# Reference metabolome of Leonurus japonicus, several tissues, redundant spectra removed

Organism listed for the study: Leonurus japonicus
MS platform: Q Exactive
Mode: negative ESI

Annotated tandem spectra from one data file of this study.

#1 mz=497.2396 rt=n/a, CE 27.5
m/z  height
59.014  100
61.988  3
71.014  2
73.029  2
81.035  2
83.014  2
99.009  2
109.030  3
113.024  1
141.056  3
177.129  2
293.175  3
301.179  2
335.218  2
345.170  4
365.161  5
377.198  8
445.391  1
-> No annotation.

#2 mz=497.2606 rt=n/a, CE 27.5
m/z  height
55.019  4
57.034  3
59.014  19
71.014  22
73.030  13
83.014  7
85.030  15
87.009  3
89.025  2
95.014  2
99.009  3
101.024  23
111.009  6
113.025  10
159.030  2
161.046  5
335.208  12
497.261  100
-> Level 4: C22H41O12-.
Peak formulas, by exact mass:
  m/z 497.261 C22H41O12- precursor
  m/z 335.208 C16H31O7-
  m/z 161.046 C6H9O5-
  m/z 159.030 C6H7O5-
  m/z 113.025 C5H5O3-
  m/z 111.009 C5H3O3-
  m/z 101.024 C4H5O3-
  m/z 99.009 C4H3O3-
  m/z 95.014 C5H3O2-
  m/z 89.025 C3H5O3-
  m/z 87.009 C3H3O3-
  m/z 85.030 C4H5O2-
  m/z 83.014 C4H3O2-
  m/z 73.030 C3H5O2-
  m/z 71.014 C3H3O2-
  m/z 59.014 C2H3O2-
  m/z 57.034 C3H5O-
  m/z 55.019 C3H3O-

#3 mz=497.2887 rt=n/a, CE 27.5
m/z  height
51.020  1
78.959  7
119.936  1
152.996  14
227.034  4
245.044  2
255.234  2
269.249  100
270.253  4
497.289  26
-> LPG 17:0, C23H47O9P, [M-H]-; lysophosphatidylglycerol by its class-specific fragments.
Peak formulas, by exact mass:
  m/z 497.289 C23H46O9P- precursor
  m/z 269.249 C17H33O2-
  m/z 152.996 C3H6O5P-
  m/z 78.959 O3P-

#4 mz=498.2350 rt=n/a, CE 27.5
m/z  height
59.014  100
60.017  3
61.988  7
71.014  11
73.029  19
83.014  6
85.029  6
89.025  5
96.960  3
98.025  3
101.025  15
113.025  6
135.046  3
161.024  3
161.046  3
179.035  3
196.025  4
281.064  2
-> Ion C24H36NO10-, likely [M-H]- of C24H37NO10; structure open.
Peak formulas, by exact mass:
  m/z 113.025 C5H5O3-
  m/z 101.025 C4H5O3-
  m/z 89.025 C3H5O3-
  m/z 85.029 C4H5O2-
  m/z 83.014 C4H3O2-
  m/z 73.029 C3H5O2-
  m/z 71.014 C3H3O2-
  m/z 59.014 C2H3O2-

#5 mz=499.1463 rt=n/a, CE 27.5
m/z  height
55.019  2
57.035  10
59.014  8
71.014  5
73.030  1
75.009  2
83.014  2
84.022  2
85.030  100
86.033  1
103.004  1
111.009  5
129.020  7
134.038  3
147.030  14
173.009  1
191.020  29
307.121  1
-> Ion C22H27O13-, likely [M-H]- of C22H28O13; structure open.
Peak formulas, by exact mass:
  m/z 191.020 C6H7O7-
  m/z 147.030 C5H7O5-
  m/z 129.020 C5H5O4-
  m/z 111.009 C5H3O3-
  m/z 85.030 C4H5O2-
  m/z 71.014 C3H3O2-
  m/z 59.014 C2H3O2-
  m/z 57.035 C3H5O-

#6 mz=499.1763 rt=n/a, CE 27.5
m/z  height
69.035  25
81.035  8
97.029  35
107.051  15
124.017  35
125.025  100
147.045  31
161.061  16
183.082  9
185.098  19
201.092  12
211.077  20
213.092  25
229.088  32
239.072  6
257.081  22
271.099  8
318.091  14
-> The ion is C30H27O7-.
Peak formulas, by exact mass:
  m/z 318.091 C20H14O4-•
  m/z 271.099 C16H15O4-
  m/z 257.081 C15H13O4-
  m/z 239.072 C15H11O3-
  m/z 229.088 C14H13O3-
  m/z 213.092 C14H13O2-
  m/z 211.077 C14H11O2-
  m/z 201.092 C13H13O2-
  m/z 185.098 C13H13O-
  m/z 183.082 C13H11O-
  m/z 161.061 C10H9O2-
  m/z 147.045 C9H7O2-
  m/z 125.025 C6H5O3-
  m/z 124.017 C6H4O3-•
  m/z 107.051 C7H7O-
  m/z 97.029 C5H5O2-
  m/z 81.035 C5H5O-
  m/z 69.035 C4H5O-

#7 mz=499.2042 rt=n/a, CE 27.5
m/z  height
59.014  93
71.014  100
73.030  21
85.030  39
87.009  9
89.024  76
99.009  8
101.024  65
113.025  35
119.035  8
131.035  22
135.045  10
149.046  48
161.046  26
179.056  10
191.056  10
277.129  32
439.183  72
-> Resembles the [M+HCOO]- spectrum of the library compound (CC(=CCOC1OC(COC2OCC(O)(CO)C2O)C(O)C(O)C1O)C(C)(C)O, m/z 469.1927); the precursor differs by +CH2O. (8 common, 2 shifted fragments) So [M+HCOO]- of C19H34O12. The link is tentative.
Peak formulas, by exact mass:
  m/z 161.046 C6H9O5-
  m/z 149.046 C5H9O5-
  m/z 131.035 C5H7O4-
  m/z 119.035 C4H7O4-
  m/z 113.025 C5H5O3-
  m/z 101.024 C4H5O3-
  m/z 99.009 C4H3O3-
  m/z 89.024 C3H5O3-
  m/z 85.030 C4H5O2-
  m/z 73.030 C3H5O2-
  m/z 71.014 C3H3O2-
  m/z 59.014 C2H3O2-

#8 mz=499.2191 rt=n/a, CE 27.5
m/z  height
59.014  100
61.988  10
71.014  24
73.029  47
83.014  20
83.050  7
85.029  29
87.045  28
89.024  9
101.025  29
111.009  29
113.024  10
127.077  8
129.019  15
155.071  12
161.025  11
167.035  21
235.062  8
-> Ion formula probably C24H35O11-.
Peak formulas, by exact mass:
  m/z 235.062 C12H11O5-
  m/z 167.035 C8H7O4-
  m/z 161.025 C9H5O3-
  m/z 155.071 C8H11O3-
  m/z 129.019 C5H5O4-
  m/z 127.077 C7H11O2-
  m/z 113.024 C5H5O3-
  m/z 111.009 C5H3O3-
  m/z 101.025 C4H5O3-
  m/z 89.024 C3H5O3-
  m/z 87.045 C4H7O2-
  m/z 85.029 C4H5O2-
  m/z 83.050 C5H7O-
  m/z 83.014 C4H3O2-
  m/z 73.029 C3H5O2-
  m/z 71.014 C3H3O2-
  m/z 59.014 C2H3O2-
